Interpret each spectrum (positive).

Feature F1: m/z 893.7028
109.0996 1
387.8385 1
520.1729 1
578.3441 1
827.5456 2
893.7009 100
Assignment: No annotation.

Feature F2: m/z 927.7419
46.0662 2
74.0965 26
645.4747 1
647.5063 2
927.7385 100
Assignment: No annotation.

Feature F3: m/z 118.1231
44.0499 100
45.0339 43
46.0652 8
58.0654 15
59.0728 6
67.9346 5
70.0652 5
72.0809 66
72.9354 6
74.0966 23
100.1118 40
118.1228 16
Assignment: [M+H]+ of N,N-Diethylethanolamine (C6H15NO); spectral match. CCN(CC)CCO. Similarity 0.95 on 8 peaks.
Fragment ions: 118.1228: C6H16NO+ precursor; 100.1118: C6H14N+ (H2O lost); 74.0966: C4H12N+ (C2H4O lost); 72.0809: C4H10N+ (C2H6O lost); 70.0652: C4H8N+ (C2H8O lost); 58.0654: C3H8N+ (C3H8O lost); 46.0652: C2H8N+ (C4H8O lost); 45.0339: C2H5O+ (C4H11N lost); 44.0499: C2H6N+ (C4H10O lost)

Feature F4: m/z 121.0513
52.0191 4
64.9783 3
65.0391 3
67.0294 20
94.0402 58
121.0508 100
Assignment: Purine, C5H4N4, [M+H]+, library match (level 2). SMILES c1ncc2nc[nH]c2n1. Belongs to Organoheterocyclic compounds / Imidazopyrimidines. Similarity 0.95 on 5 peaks.
Fragment ions: 121.0508: C5H5N4+ precursor; 94.0402: C4H4N3+ (HCN lost); 67.0294: C3H3N2+ (C2H2N2 lost); 52.0191: C3H2N+ (C2H3N3 lost)

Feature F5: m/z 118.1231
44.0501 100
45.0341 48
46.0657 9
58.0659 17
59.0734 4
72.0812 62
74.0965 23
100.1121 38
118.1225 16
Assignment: [M+H]+ of N,N-Diethylethanolamine (C6H15NO); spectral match. C(C)N(CC)CCO. Class: Organic nitrogen compounds > Organonitrogen compounds. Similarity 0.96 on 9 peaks.
Fragment ions: 118.1225: C6H16NO+ precursor; 100.1121: C6H14N+ (H2O lost); 74.0965: C4H12N+ (C2H4O lost); 72.0812: C4H10N+ (C2H6O lost); 58.0659: C3H8N+ (C3H8O lost); 46.0657: C2H8N+ (C4H8O lost); 45.0341: C2H5O+ (C4H11N lost); 44.0501: C2H6N+ (C4H10O lost)

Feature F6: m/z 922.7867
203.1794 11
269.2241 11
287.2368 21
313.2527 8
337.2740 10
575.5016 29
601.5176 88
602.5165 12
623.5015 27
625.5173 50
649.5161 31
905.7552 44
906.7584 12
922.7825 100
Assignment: Level 3: TG 56:7 | C59H100O6 | [M+NH4]+.
Fragment ions: 922.7825: C59H104NO6+ precursor; 905.7552: C59H101O6+ (NH3 lost); 649.5161: C43H69O4+; 625.5173: C41H69O4+; 623.5015: C41H67O4+; 602.5165: C38H68NO4+; 601.5176: C39H69O4+; 575.5016: C37H67O4+; 337.2740: C21H37O3+; 313.2527: C22H33O+; 287.2368: C20H31O+; 203.1794: C15H23+

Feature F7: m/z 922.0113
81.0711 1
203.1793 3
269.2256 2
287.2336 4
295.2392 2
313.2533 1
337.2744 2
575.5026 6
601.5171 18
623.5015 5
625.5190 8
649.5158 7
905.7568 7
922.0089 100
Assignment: Not annotated.

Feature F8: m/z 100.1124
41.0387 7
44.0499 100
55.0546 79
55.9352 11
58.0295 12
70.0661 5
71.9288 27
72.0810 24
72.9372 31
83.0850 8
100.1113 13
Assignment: C6H14N+; most likely C6H13N as [M+H]+. No structure assigned. (p = 0.97).
Ranked candidates for C6H13N [M+H]+: 0.23 CC1CCCCN1; 0.06 4-Methylpiperidine, CC1CCNCC1; 0.05 Hexamethyleneimine, C1CCCNCC1; 0.05 Cyclohexylamine, NC1CCCCC1; 0.61 not listed
Fragment ions: 100.1113: C6H14N+ precursor; 83.0850: C6H11+ (NH3 lost); 72.0810: C4H10N+ (C2H4 lost); 70.0661: C4H8N+ (C2H6 lost); 55.0546: C4H7+ (C2H7N lost); 44.0499: C2H6N+ (C4H8 lost); 41.0387: C3H5+ (C3H9N lost)

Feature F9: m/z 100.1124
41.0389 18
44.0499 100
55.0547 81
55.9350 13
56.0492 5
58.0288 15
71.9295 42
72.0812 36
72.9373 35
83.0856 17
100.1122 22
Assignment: C6H14N+; most likely C6H13N as [M+H]+. No structure assigned. (p = 0.96).
Ranked candidates for C6H13N [M+H]+: 0.23 CC1CCCCN1; 0.06 4-Methylpiperidine, CC1CCNCC1; 0.05 Hexamethyleneimine, C1CCCNCC1; 0.05 Cyclohexylamine, NC1CCCCC1; 0.61 not listed
Fragment ions: 100.1122: C6H14N+ precursor; 83.0856: C6H11+ (NH3 lost); 72.0812: C4H10N+ (C2H4 lost); 56.0492: C3H6N+ (C3H8 lost); 55.0547: C4H7+ (C2H7N lost); 44.0499: C2H6N+ (C4H8 lost); 41.0389: C3H5+ (C3H9N lost)

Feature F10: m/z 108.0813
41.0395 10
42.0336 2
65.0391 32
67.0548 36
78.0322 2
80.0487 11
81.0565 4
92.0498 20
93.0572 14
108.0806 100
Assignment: 2,6-Dimethylpyridine, C7H9N, [M+H]+, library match (level 2). SMILES Cc1cccc(C)n1. Compound class: Organoheterocyclic compounds > Pyridines and derivatives. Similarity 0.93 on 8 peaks.
Fragment ions: 108.0806: C7H10N+ precursor; 93.0572: C6H7N+•; 92.0498: C6H6N+ (CH4 lost); 80.0487: C5H6N+ (C2H4 lost); 67.0548: C5H7+ (C2H3N lost); 65.0391: C5H5+ (C2H5N lost); 42.0336: C2H4N+ (C5H6 lost); 41.0395: C3H5+ (C4H5N lost)

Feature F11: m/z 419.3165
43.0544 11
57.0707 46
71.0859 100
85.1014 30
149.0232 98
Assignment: [M+H]+ of Bis(3,5,5-trimethylhexyl) phthalate (C26H42O4); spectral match. CC(CCOC(=O)c1ccccc1C(=O)OCCC(C)CC(C)(C)C)CC(C)(C)C Stereochemistry is not determined.
Fragment ions: 149.0232: C8H5O3+; 85.1014: C6H13+; 71.0859: C5H11+; 57.0707: C4H9+; 43.0544: C3H7+

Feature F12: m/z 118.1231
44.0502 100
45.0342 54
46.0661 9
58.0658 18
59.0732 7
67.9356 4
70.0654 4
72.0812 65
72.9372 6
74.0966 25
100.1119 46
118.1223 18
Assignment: C6H15NO, seen as [M+H]+. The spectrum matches N,N-Diethylethanolamine, CCN(CC)CCO (MSI level 2). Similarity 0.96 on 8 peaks.
Fragment ions: 118.1223: C6H16NO+ precursor; 100.1119: C6H14N+ (H2O lost); 74.0966: C4H12N+ (C2H4O lost); 72.0812: C4H10N+ (C2H6O lost); 70.0654: C4H8N+ (C2H8O lost); 58.0658: C3H8N+ (C3H8O lost); 46.0661: C2H8N+ (C4H8O lost); 45.0342: C2H5O+ (C4H11N lost); 44.0502: C2H6N+ (C4H10O lost)

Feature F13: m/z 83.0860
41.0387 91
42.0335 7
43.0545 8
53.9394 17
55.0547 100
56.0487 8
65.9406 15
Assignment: The ion is C6H11+. (p = 0.94).
Fragment ions: 55.0547: C4H7+ (C2H4 lost); 43.0545: C3H7+ (C3H4 lost); 41.0387: C3H5+ (C3H6 lost)

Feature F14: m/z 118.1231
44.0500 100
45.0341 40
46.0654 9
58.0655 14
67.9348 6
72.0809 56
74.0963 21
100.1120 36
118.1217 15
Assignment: C6H15NO, seen as [M+H]+. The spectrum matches N,N-Diethylethanolamine, CCN(CC)CCO (MSI level 2). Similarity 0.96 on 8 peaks.
Fragment ions: 118.1217: C6H16NO+ precursor; 100.1120: C6H14N+ (H2O lost); 74.0963: C4H12N+ (C2H4O lost); 72.0809: C4H10N+ (C2H6O lost); 58.0655: C3H8N+ (C3H8O lost); 46.0654: C2H8N+ (C4H8O lost); 45.0341: C2H5O+ (C4H11N lost); 44.0500: C2H6N+ (C4H10O lost)

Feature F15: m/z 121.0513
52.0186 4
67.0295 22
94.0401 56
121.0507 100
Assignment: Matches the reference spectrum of Purine. Formula C5H4N4, ion [M+H]+, structure c1ncc2nc[nH]c2n1.
Fragment ions: 121.0507: C5H5N4+ precursor; 94.0401: C4H4N3+ (HCN lost); 67.0295: C3H3N2+ (C2H2N2 lost); 52.0186: C3H2N+ (C2H3N3 lost)

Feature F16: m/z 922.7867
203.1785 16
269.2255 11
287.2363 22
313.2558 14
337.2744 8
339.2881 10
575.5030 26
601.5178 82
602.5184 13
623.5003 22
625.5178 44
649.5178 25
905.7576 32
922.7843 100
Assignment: Lipid: TG 56:7 (C59H100O6, [M+NH4]+).
Fragment ions: 922.7843: C59H104NO6+ precursor; 905.7576: C59H101O6+ (NH3 lost); 649.5178: C43H69O4+; 625.5178: C41H69O4+; 623.5003: C41H67O4+; 601.5178: C39H69O4+; 575.5030: C37H67O4+; 339.2881: C21H39O3+; 337.2744: C21H37O3+; 287.2363: C20H31O+; 269.2255: C20H29+; 203.1785: C15H23+

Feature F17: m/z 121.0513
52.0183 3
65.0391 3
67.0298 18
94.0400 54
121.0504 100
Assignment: C5H4N4, seen as [M+H]+. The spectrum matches Purine, c1ncc2nc[nH]c2n1 (MSI level 2). Compound class: Imidazopyrimidines. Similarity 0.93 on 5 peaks.
Fragment ions: 121.0504: C5H5N4+ precursor; 94.0400: C4H4N3+ (HCN lost); 67.0298: C3H3N2+ (C2H2N2 lost); 52.0183: C3H2N+ (C2H3N3 lost)

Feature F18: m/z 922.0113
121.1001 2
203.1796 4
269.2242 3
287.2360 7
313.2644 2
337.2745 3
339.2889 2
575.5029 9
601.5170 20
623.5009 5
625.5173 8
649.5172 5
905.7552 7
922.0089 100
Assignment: Unknown.

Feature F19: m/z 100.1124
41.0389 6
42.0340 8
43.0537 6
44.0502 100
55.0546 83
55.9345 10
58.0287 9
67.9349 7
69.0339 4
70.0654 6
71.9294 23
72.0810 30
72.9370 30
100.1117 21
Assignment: C6H14N+; most likely C6H13N as [M+H]+. No structure assigned. (p = 0.96).
Ranked candidates for C6H13N [M+H]+: 0.23 CC1CCCCN1; 0.06 4-Methylpiperidine, CC1CCNCC1; 0.05 Hexamethyleneimine, C1CCCNCC1; 0.05 Cyclohexylamine, NC1CCCCC1; 0.61 not listed
Fragment ions: 100.1117: C6H14N+ precursor; 72.0810: C4H10N+ (C2H4 lost); 70.0654: C4H8N+ (C2H6 lost); 55.0546: C4H7+ (C2H7N lost); 44.0502: C2H6N+ (C4H8 lost); 43.0537: C3H7+ (C3H7N lost); 42.0340: C2H4N+ (C4H10 lost); 41.0389: C3H5+ (C3H9N lost)

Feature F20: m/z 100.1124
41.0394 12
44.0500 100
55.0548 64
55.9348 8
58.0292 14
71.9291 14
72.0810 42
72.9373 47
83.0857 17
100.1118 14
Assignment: C6H14N+; most likely C6H13N as [M+H]+. No structure assigned. (p = 0.96).
Ranked candidates for C6H13N [M+H]+: 0.23 CC1CCCCN1; 0.06 4-Methylpiperidine, CC1CCNCC1; 0.05 Hexamethyleneimine, C1CCCNCC1; 0.05 Cyclohexylamine, NC1CCCCC1; 0.61 not listed
Fragment ions: 100.1118: C6H14N+ precursor; 83.0857: C6H11+ (NH3 lost); 72.0810: C4H10N+ (C2H4 lost); 55.0548: C4H7+ (C2H7N lost); 44.0500: C2H6N+ (C4H8 lost); 41.0394: C3H5+ (C3H9N lost)

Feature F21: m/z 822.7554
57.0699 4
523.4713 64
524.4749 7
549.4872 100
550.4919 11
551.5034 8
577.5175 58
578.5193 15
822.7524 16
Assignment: [M+NH4]+ of TG 48:1, C51H96O6 (rule-based lipid annotation). Sum composition; the individual chains are not resolved.
Fragment ions: 822.7524: C51H100NO6+ precursor; 577.5175: C37H69O4+; 551.5034: C35H67O4+; 549.4872: C35H65O4+; 523.4713: C33H63O4+; 57.0699: C4H9+

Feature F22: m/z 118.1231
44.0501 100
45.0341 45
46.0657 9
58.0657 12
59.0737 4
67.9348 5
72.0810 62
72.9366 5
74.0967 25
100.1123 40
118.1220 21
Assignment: Level 2: N,N-Diethylethanolamine | C6H15NO | [M+H]+ | CCN(CC)CCO. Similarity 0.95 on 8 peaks.
Fragment ions: 118.1220: C6H16NO+ precursor; 100.1123: C6H14N+ (H2O lost); 74.0967: C4H12N+ (C2H4O lost); 72.0810: C4H10N+ (C2H6O lost); 58.0657: C3H8N+ (C3H8O lost); 46.0657: C2H8N+ (C4H8O lost); 45.0341: C2H5O+ (C4H11N lost); 44.0501: C2H6N+ (C4H10O lost)

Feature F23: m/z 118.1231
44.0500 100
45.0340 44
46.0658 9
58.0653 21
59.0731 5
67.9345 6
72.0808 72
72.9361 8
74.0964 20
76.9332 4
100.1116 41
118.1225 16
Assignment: Putatively N,N-Diethylethanolamine (C6H15NO, [M+H]+): CCN(CC)CCO. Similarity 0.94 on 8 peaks.
Fragment ions: 118.1225: C6H16NO+ precursor; 100.1116: C6H14N+ (H2O lost); 74.0964: C4H12N+ (C2H4O lost); 72.0808: C4H10N+ (C2H6O lost); 58.0653: C3H8N+ (C3H8O lost); 46.0658: C2H8N+ (C4H8O lost); 45.0340: C2H5O+ (C4H11N lost); 44.0500: C2H6N+ (C4H10O lost)

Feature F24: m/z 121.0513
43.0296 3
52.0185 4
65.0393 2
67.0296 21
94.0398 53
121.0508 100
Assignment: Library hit: Purine; C5H4N4; [M+H]+; c1ncc2nc[nH]c2n1. Belongs to Organoheterocyclic compounds / Imidazopyrimidines. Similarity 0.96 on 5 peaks.
Fragment ions: 121.0508: C5H5N4+ precursor; 94.0398: C4H4N3+ (HCN lost); 67.0296: C3H3N2+ (C2H2N2 lost); 52.0185: C3H2N+ (C2H3N3 lost)

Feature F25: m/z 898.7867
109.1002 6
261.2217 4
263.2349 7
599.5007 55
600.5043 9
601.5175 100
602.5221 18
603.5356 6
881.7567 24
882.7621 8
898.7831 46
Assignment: triacylglycerol; TG 54:5; C57H100O6; [M+NH4]+. Sum composition; the individual chains are not resolved.
Fragment ions: 898.7831: C57H104NO6+ precursor; 881.7567: C57H101O6+ (NH3 lost); 603.5356: C39H71O4+; 601.5175: C39H69O4+; 599.5007: C39H67O4+; 261.2217: C18H29O+; 109.1002: C8H13+

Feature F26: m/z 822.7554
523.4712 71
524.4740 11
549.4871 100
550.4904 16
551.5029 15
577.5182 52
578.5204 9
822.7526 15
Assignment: [M+NH4]+ of TG 48:1, C51H96O6 (rule-based lipid annotation).
Fragment ions: 822.7526: C51H100NO6+ precursor; 577.5182: C37H69O4+; 551.5029: C35H67O4+; 549.4871: C35H65O4+; 523.4712: C33H63O4+

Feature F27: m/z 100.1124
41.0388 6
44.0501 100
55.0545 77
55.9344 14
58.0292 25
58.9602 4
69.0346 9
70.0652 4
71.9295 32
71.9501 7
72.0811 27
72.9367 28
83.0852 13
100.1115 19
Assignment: C6H14N+; most likely C6H13N as [M+H]+. No structure assigned. (p = 0.96).
Ranked candidates for C6H13N [M+H]+: 0.23 CC1CCCCN1; 0.06 4-Methylpiperidine, CC1CCNCC1; 0.05 Hexamethyleneimine, C1CCCNCC1; 0.05 Cyclohexylamine, NC1CCCCC1; 0.61 not listed
Fragment ions: 100.1115: C6H14N+ precursor; 83.0852: C6H11+ (NH3 lost); 72.0811: C4H10N+ (C2H4 lost); 70.0652: C4H8N+ (C2H6 lost); 55.0545: C4H7+ (C2H7N lost); 44.0501: C2H6N+ (C4H8 lost); 41.0388: C3H5+ (C3H9N lost)

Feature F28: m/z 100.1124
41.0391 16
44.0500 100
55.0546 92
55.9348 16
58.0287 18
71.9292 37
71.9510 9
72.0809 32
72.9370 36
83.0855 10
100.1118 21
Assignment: C6H14N+; most likely C6H13N as [M+H]+. No structure assigned. (p = 0.97).
Ranked candidates for C6H13N [M+H]+: 0.23 CC1CCCCN1; 0.06 4-Methylpiperidine, CC1CCNCC1; 0.05 Hexamethyleneimine, C1CCCNCC1; 0.05 Cyclohexylamine, NC1CCCCC1; 0.61 not listed
Fragment ions: 100.1118: C6H14N+ precursor; 83.0855: C6H11+ (NH3 lost); 72.0809: C4H10N+ (C2H4 lost); 55.0546: C4H7+ (C2H7N lost); 44.0500: C2H6N+ (C4H8 lost); 41.0391: C3H5+ (C3H9N lost)

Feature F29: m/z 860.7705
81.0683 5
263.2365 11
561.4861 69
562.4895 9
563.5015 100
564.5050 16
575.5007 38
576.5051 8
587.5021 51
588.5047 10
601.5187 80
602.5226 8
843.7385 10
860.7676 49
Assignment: triacylglycerol; TG 51:3; C54H98O6; [M+NH4]+.
Fragment ions: 860.7676: C54H102NO6+ precursor; 601.5187: C39H69O4+; 587.5021: C38H67O4+; 575.5007: C37H67O4+; 563.5015: C36H67O4+; 561.4861: C36H65O4+; 263.2365: C18H31O+

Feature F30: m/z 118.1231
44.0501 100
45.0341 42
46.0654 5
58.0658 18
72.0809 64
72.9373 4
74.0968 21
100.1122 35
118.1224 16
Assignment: Level 2: N,N-Diethylethanolamine | C6H15NO | [M+H]+ | CCN(CC)CCO. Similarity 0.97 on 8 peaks.
Fragment ions: 118.1224: C6H16NO+ precursor; 100.1122: C6H14N+ (H2O lost); 74.0968: C4H12N+ (C2H4O lost); 72.0809: C4H10N+ (C2H6O lost); 58.0658: C3H8N+ (C3H8O lost); 46.0654: C2H8N+ (C4H8O lost); 45.0341: C2H5O+ (C4H11N lost); 44.0501: C2H6N+ (C4H10O lost)

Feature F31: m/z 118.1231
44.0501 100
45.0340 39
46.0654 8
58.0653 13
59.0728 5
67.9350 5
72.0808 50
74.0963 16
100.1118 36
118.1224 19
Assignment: C6H15NO, seen as [M+H]+. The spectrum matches N,N-Diethylethanolamine, CCN(CC)CCO (MSI level 2). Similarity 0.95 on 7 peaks.
Fragment ions: 118.1224: C6H16NO+ precursor; 100.1118: C6H14N+ (H2O lost); 74.0963: C4H12N+ (C2H4O lost); 72.0808: C4H10N+ (C2H6O lost); 58.0653: C3H8N+ (C3H8O lost); 46.0654: C2H8N+ (C4H8O lost); 45.0340: C2H5O+ (C4H11N lost); 44.0501: C2H6N+ (C4H10O lost)

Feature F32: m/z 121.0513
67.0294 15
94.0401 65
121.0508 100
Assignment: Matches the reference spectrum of Purine. Formula C5H4N4, ion [M+H]+, structure c1ncc2nc[nH]c2n1. (Imidazopyrimidines).
Fragment ions: 121.0508: C5H5N4+ precursor; 94.0401: C4H4N3+ (HCN lost); 67.0294: C3H3N2+ (C2H2N2 lost)

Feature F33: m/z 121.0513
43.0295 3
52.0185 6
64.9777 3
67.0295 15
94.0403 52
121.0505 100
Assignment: [M+H]+ of Purine (C5H4N4); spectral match. c1ncc2nc[nH]c2n1. Compound class: Organoheterocyclic compounds / Imidazopyrimidines. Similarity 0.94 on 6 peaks.
Fragment ions: 121.0505: C5H5N4+ precursor; 94.0403: C4H4N3+ (HCN lost); 67.0295: C3H3N2+ (C2H2N2 lost); 52.0185: C3H2N+ (C2H3N3 lost)

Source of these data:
Species: Homo sapiens
Acquired on: 6545 Q-TOF LC/MS
Sample: dose: 30 uL injection
Dataset: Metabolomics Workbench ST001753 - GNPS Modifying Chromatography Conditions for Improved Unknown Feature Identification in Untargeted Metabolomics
Tags: GNPS
Repository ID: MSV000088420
